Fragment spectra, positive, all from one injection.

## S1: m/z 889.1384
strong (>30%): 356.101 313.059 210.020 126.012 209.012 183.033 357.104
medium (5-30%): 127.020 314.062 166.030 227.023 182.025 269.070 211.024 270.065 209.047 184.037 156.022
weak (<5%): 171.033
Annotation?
Unassigned. Retention 3.5 min.

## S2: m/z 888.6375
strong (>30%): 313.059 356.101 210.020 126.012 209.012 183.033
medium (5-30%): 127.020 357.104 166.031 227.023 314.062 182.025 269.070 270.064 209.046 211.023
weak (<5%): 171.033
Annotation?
No confident match or formula. Retention 3.5 min.

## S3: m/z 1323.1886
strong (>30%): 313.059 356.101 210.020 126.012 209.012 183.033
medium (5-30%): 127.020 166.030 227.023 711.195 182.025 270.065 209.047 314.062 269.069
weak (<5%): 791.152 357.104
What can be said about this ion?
No confident match or formula. Retention 3.5 min.

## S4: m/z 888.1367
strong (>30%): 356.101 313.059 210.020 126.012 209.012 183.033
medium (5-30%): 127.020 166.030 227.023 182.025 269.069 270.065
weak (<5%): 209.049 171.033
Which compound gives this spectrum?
Unknown. Retention 3.4 min.

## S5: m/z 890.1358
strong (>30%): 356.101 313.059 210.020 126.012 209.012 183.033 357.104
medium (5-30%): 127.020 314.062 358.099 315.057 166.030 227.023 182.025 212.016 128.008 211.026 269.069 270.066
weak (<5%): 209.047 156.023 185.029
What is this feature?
Unassigned. Retention 3.5 min.

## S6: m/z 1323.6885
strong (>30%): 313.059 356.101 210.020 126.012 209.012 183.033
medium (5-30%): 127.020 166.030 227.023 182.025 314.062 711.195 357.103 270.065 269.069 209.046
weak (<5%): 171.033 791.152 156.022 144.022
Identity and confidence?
No annotation. Retention 3.5 min.

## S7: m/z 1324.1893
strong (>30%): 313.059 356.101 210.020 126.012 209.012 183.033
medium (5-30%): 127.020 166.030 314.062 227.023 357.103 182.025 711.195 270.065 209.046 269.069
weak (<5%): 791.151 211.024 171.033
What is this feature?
No annotation. Retention 3.5 min.

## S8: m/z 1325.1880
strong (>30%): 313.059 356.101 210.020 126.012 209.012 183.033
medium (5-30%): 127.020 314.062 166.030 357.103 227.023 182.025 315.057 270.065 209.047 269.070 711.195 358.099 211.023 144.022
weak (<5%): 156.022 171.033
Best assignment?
Unknown. Retention 3.5 min.

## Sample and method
Source: Homo sapiens
MS platform: Q Exactive
Clinical group: cystic fibrosis
Treatment: before Trikafta
Project: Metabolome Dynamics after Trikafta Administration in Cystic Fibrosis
Keywords: Cystic fibrosis, TRIKAFTA
